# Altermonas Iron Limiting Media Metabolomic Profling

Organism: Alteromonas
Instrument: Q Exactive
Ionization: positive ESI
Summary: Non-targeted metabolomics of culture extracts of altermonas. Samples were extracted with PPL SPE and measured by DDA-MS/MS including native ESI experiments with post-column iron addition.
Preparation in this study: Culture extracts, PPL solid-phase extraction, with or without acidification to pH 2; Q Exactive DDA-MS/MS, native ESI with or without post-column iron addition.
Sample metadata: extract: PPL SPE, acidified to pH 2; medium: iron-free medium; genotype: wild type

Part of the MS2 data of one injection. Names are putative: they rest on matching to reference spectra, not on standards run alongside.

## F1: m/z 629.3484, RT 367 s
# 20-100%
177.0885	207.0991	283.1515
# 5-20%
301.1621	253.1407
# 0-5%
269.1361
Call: Unassigned.

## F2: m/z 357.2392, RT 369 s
# 20-100%
86.0971 [C5H12N+]	132.1021 [C6H14NO2+]
# 5-20%
198.1491 [C11H20NO2+]
# 0-5%
85.0654
Call: C18H33N2O5+; most likely C18H32N2O5 as [M+H]+. No structure assigned. Estimated probability 0.99.

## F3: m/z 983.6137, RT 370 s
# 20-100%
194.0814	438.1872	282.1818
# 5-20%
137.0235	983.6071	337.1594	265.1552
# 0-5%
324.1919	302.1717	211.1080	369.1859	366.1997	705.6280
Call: Unknown.

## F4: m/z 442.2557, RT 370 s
# 20-100%
398.2289 [C19H32N3O6+]	211.1443 [C11H19N2O2+]	143.0816 [C6H11N2O2+]	257.1497 [C12H21N2O4+]	352.2234 [C18H30N3O4+]	86.0971 [C5H12N+]	225.1601 [C12H21N2O2+]	157.0973 [C7H13N2O2+]	140.1071 [C8H14NO+]	271.1651 [C13H23N2O4+]	193.1338 [C11H17N2O+]	267.1340 [C13H19N2O4+]	265.1547 [C14H21N2O3+]	283.1820 [C18H23N2O+]
Call: The ion is C21H36N3O7+. Estimated probability 0.93.

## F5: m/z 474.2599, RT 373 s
# 20-100%
311.2581 [C19H35O3+]	120.9664	431.2171 [C19H37NaO7P+]	164.0084 [C2H8NNaO4P+]	474.2594 [C21H42NNaO7P+ (precursor)]
# 5-20%
333.2397 [C19H34NaO3+]	81.0705 [C6H9+]	121.1014 [C9H13+]	177.0883 [C9H14NaO2+]	83.0862 [C6H11+]	95.0861 [C7H11+]	135.1169 [C10H15+]	97.1016 [C7H13+]	145.9979 [C2H6NNaO3P+]
Call: C21H42NNaO7P+; most likely C21H42NO7P as [M+Na]+. No structure assigned. Estimated probability 0.99.

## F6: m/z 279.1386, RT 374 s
# 20-100%
159.0806 [C11H11O+]
# 5-20%
120.0811	131.0857 [C10H11+]	105.0703 [C8H9+]	133.0649 [C9H9O+]	86.0970	147.0805 [C10H11O+]	279.1373 [C19H19O2+ (precursor)]
# 0-5%
91.0548	105.0341
Call: The ion is best explained as C19H19O2+.

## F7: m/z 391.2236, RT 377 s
# 20-100%
232.1334 [C14H18NO2+]	186.1279 [C13H16N+]	105.0704 [C8H9+]	149.0235 [C8H5O3+]	86.0971 [C5H12N+]	262.1437 [C15H20NO3+]	177.0885	391.2187 [C21H31N2O5+ (precursor)]
# 5-20%
188.1434 [C13H18N+]	207.0992	132.1021 [C6H14NO2+]	216.1385 [C14H18NO+]	345.2181 [C20H29N2O3+]	130.0864 [C6H12NO2+]
Call: C21H31N2O5+ fits the precursor and fragments; [M+H]+ of C21H30N2O5. Structure not assigned.

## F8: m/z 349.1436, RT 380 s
# 20-100%
105.0704 [C8H9+]	190.1592	105.0340 [C7H5O+]
# 5-20%
211.0756 [C14H11O2+]	285.1280 [C21H17O+]	155.0857 [C12H11+]	183.0806 [C13H11O+]	303.1380 [C21H19O2+]	91.0549 [C7H7+]
# 0-5%
134.0963	157.0648	199.0759	349.1461 [C22H21O4+ (precursor)]	267.1166
Call: The ion is C22H21O4+. Estimated probability 0.99.

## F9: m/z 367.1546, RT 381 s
# 20-100%
105.0704 [C8H9+]	105.0340 [C7H5O+]
# 5-20%
285.1275 [C21H17O+]	211.0755 [C14H11O2+]	303.1382 [C21H19O2+]	155.0856 [C12H11+]	183.0806 [C13H11O+]	91.0547 [C7H7+]	287.1432 [C21H19O+]
# 0-5%
157.0652 [C11H9O+]	349.1438	174.1278	171.0806	196.0884
Call: Ion formula probably C22H23O5+. Estimated probability 0.56.

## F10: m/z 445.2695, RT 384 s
# 20-100%
173.0599 [C11H9O2+]	286.1803 [C18H24NO2+]	215.1068 [C14H15O2+]	268.1697 [C18H22NO+]	173.0962 [C12H13O+]	145.0650 [C10H9O+]	300.1959 [C19H26NO2+]	282.1854 [C19H24NO+]	86.0971 [C5H12N+]
# 5-20%
272.1282 [C16H18NO3+]	445.2706 [C25H37N2O5+ (precursor)]	328.1912 [C20H26NO3+]	201.0911 [C13H13O2+]	270.1857 [C18H24NO+]
Call: The ion is C25H37N2O5+. Estimated probability 0.92.

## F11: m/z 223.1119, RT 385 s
# 20-100%
145.0649 [C10H9O+]	223.1117 [C16H15O+ (precursor)]
# 5-20%
205.1014 [C16H13+]	105.0340 [C7H5O+]	117.0702 [C9H9+]	195.1130	149.0235	182.1175
# 0-5%
181.0974	140.9618	84.0816	158.9725	91.0548	155.0606
Call: The ion is C16H15O+. Estimated probability 1.00.

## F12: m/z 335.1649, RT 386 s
# 20-100%
105.0703 [C8H9+]	105.0340 [C7H5O+]	155.0856 [C12H11+]	335.1654 [C22H23O3+ (precursor)]	117.0702 [C9H9+]	91.0548 [C7H7+]
# 5-20%
195.0804 [C14H11O+]	169.1008 [C13H13+]	271.1469	143.0855 [C11H11+]	213.0912 [C14H13O2+]	193.1017 [C15H13+]	167.0858 [C13H11+]	129.0699 [C10H9+]
Call: The ion is C22H23O3+. Estimated probability 1.00.

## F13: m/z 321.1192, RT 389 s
# 20-100%
231.1242 [C12H15N4O+]	277.1297 [C13H17N4O3+]	275.1140 [C13H15N4O3+]	175.0617 [C8H7N4O+]
# 5-20%
321.1194 [C14H17N4O5+ (precursor)]	164.0456 [C7H6N3O2+]	136.0505 [C6H6N3O+]	207.0516 [C8H7N4O3+]	303.1091 [C14H15N4O4+]
# 0-5%
163.0614 [C7H7N4O+]	120.0810	208.0357	273.0567	180.0404
Call: C14H17N4O5+; most likely C14H16N4O5 as [M+H]+. No structure assigned. Likely class: Carboxylic acids and derivatives. Estimated probability 1.00.

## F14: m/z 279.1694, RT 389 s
# 20-100%
149.0234 [C8H5O3+]	120.0811 [C8H10N+]	86.0970 [C5H12N+]
# 5-20%
167.0340	166.0861 [C9H12NO2+]
# 0-5%
279.1697 [C15H23N2O3+ (precursor)]	159.0803	132.1018
Call: C15H23N2O3+; most likely C15H22N2O3 as [M+H]+. No structure assigned. Estimated probability 0.97.
Candidates for C15H22N2O3 [M+H]+, with the chance of each: H-Leu-Phe-OH, CC(C)CC(N)C(=O)NC(Cc1ccccc1)C(=O)O, p=5%; H-Phe-Leu-OH, CC(C)CC(NC(=O)C(N)Cc1ccccc1)C(=O)O, p=5%; other, p=90%

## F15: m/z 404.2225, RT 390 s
# 20-100%
323.1432 [C24H19O+]	105.0703 [C8H9+]	245.0963 [C18H13O+]	341.1538 [C24H21O2+]	295.1483 [C23H19+]
# 5-20%
217.1012 [C17H13+]	305.1325 [C24H17+]	219.1169 [C17H15+]	91.0549 [C7H7+]	255.1170 [C20H15+]	281.1327	219.0812 [C16H11O+]
# 0-5%
105.0341 [C7H5O+]	232.0885
Call: C26H30NO3+; most likely C26H26O3 as [M+NH4]+. No structure assigned. Estimated probability 0.93.

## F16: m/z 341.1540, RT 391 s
# 20-100%
105.0703 [C8H9+]	323.1431 [C24H19O+]	245.0963 [C18H13O+]	217.1012 [C17H13+]
# 5-20%
295.1478 [C23H19+]	305.1327 [C24H17+]	91.0549 [C7H7+]	218.0726 [C16H10O+•]	279.2323	219.0813 [C16H11O+]	219.1165 [C17H15+]	296.2593	105.0341 [C7H5O+]	281.1324 [C22H17+]
Call: The ion is C24H21O2+. Estimated probability 0.99. May be an in-source fragment of F15.

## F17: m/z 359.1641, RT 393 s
# 20-100%
105.0704 [C8H9+]	323.1432 [C24H19O+]	245.0963 [C18H13O+]	295.1483 [C23H19+]	217.1014 [C17H13+]	116.0532	305.1324 [C24H17+]
# 5-20%
91.0548 [C7H7+]	341.1540 [C24H21O2+]	105.0340 [C7H5O+]	219.1170 [C17H15+]	281.1333 [C22H17+]	318.2405	177.0883
Call: C24H23O3+; most likely C24H22O3 as [M+H]+. No structure assigned. Estimated probability 0.95.

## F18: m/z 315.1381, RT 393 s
# 20-100%
297.1276 [C22H17O+]	187.1120	105.0341 [C7H5O+]	315.1377 [C22H19O2+ (precursor)]
# 5-20%
91.0546 [C7H7+]	195.0814 [C14H11O+]	219.0805 [C16H11O+]	177.0886	210.0684	86.0972	121.0650 [C8H9O+]	105.0700 [C8H9+]	225.0435	223.0630
Call: C22H19O2+; most likely C22H18O2 as [M+H]+. No structure assigned. Estimated probability 0.75.

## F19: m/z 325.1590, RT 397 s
# 20-100%
207.0806 [C15H11O+]	105.0703 [C8H9+]
# 5-20%
229.1012 [C18H13+]	307.1502	219.1168 [C17H15+]	105.0340 [C7H5O+]	91.0549 [C7H7+]	107.0495 [C7H7O+]	219.0811 [C16H11O+]	79.0549 [C6H7+]	179.0855 [C14H11+]	229.0010	167.0858 [C13H11+]	292.1255
Call: The ion is C24H21O+. Estimated probability 0.96.

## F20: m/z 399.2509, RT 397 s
# 20-100%
199.0731 [C6H16O5P+]	299.1620 [C12H28O6P+]	101.0966 [C6H13O+]	83.0862 [C6H11+]
# 5-20%
143.0105 [C2H8O5P+]	98.9847 [H4O4P+]	399.2526 [C18H40O7P+ (precursor)]	358.1510	125.0004 [C2H6O4P+]
# 0-5%
243.0998 [C8H20O6P+]	296.2928	229.1195
Call: Neutral formula C18H39O7P ([M+H]+); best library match Tri(butoxyethyl)phosphate, SMILES O(CCOCCCC)P(=O)(OCCOCCCC)OCCOCCCC.

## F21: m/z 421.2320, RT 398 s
# 20-100%
421.2328 [C18H39NaO7P+ (precursor)]	146.9819 [C2H5NaO4P+]	321.1439 [C12H27NaO6P+]
# 5-20%
221.0549 [C6H15NaO5P+]	211.1440	203.0439 [C6H13NaO4P+]
# 0-5%
129.0549	177.0883	207.0999	141.0888 [C6H14NaO2+]	293.2123	223.1315	81.0705	237.1489
Call: Formula C18H39O7P, ion [M+Na]+. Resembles Tri(butoxyethyl)phosphate (CCCCOCCOP(=O)(OCCOCCCC)OCCOCCCC) but not peak for peak; possibly an isomer.

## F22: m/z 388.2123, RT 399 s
# 20-100%
163.0755 [C10H11O2+]	105.0339 [C7H5O+]
# 0-5%
207.0814	91.0547	140.8653	308.9239
Call: The ion is C22H30NO5+. Estimated probability 0.96.

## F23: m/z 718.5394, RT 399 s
# 20-100%
577.5196 [C37H69O4+]
# 5-20%
95.0861 [C7H11+]	81.0705 [C6H9+]	109.1017 [C8H13+]	97.1018 [C7H13+]	83.0862 [C6H11+]
# 0-5%
85.1019 [C6H13+]	123.1170 [C9H15+]	121.1020 [C9H13+]	135.1171 [C10H15+]	111.1173	93.0704	280.2645	137.1331
Call: Fragments are those of a phosphatidylethanolamine. Mass fits PE 34:1, C39H76NO8P, as [M+H]+. Sum composition; the individual chains are not resolved.

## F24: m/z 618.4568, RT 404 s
# 20-100%
89.0604	618.4576 [C33H64NO9+ (precursor)]	133.0860	291.2317 [C19H31O2+]	573.3987 [C31H57O9+]	121.0652 [C8H9O+]	165.0910 [C10H13O2+]
# 5-20%
177.1127	247.2059 [C17H27O+]	85.1016 [C6H13+]	447.2549	147.0805 [C10H11O+]	87.0447 [C4H7O2+]	242.2846 [C16H36N+]
Call: C33H64NO9+; most likely C33H60O9 as [M+NH4]+. No structure assigned. Estimated probability 0.92.

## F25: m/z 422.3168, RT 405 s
# 20-100%
159.1169 [C12H15+]	377.2589 [C25H33N2O+]	219.1493 [C13H19N2O+]
# 0-5%
131.0857
Call: The ion is C27H40N3O+. Estimated probability 1.00.

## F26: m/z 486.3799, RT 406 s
# 20-100%
315.1803 [C16H27O6+]	486.3793 [C27H52NO6+ (precursor)]	441.3217 [C25H45O6+]	89.0603	133.0863	121.0649 [C8H9O+]	165.0912 [C10H13O2+]
# 5-20%
291.2332	209.1183 [C12H17O3+]	85.1021 [C6H13+]	247.2068 [C17H27O+]	177.1125	137.0241 [C7H5O3+]	227.1290 [C12H19O4+]
Call: C27H52NO6+; most likely C27H48O6 as [M+NH4]+. No structure assigned. Estimated probability 0.91.

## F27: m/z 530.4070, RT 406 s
# 20-100%
530.4052 [C29H56NO7+ (precursor)]	359.2077 [C18H31O7+]	485.3484 [C27H49O7+]	133.0861	89.0603	121.0653 [C8H9O+]	165.0911 [C10H13O2+]	291.2320 [C19H31O2+]	177.1119
# 5-20%
247.2052 [C17H27O+]	85.1020 [C6H13+]	209.1176 [C12H17O3+]	87.0446 [C4H7O2+]	147.0807 [C10H11O+]
Call: C29H56NO7+; most likely C29H52O7 as [M+NH4]+. No structure assigned. Estimated probability 0.95.

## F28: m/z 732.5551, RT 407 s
# 20-100%
591.5351 [C38H71O4+]
# 5-20%
95.0861 [C7H11+]	81.0706 [C6H9+]	109.1016 [C8H13+]	83.0862 [C6H11+]	97.1016 [C7H13+]	85.1018 [C6H13+]	123.1174 [C9H15+]
# 0-5%
135.1172 [C10H15+]	121.1014 [C9H13+]	111.1173	251.2369	93.0705	107.0860
Call: Fragments are those of a phosphatidylethanolamine. Mass fits PE 35:1, C40H78NO8P, as [M+H]+. Sum composition; the individual chains are not resolved.

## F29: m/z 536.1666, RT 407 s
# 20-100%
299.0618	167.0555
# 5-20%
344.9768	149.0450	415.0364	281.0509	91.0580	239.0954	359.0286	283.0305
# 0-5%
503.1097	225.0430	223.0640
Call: No confident match or formula.

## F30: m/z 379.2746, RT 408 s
# 20-100%
159.1170 [C12H15+]	161.1326 [C12H17+]
# 5-20%
219.1493 [C13H19N2O+]	379.2757 [C25H35N2O+ (precursor)]	221.1650 [C13H21N2O+]
# 0-5%
131.0857	119.0860	117.0702
Call: The ion is C25H35N2O+. Estimated probability 1.00.

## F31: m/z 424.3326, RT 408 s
# 20-100%
159.1170 [C12H15+]	161.1326 [C12H17+]	379.2745 [C25H35N2O+]	219.1494 [C13H19N2O+]
# 5-20%
221.1653 [C13H21N2O+]
# 0-5%
131.0858	119.0855
Call: The ion is C27H42N3O+. Estimated probability 0.98.

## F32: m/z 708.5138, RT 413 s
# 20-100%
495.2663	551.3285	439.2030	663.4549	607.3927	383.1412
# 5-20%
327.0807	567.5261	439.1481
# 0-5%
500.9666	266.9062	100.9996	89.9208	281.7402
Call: Unknown.

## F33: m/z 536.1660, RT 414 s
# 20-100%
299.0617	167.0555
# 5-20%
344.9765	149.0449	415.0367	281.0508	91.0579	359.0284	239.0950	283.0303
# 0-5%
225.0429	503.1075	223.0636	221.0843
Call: Unassigned.
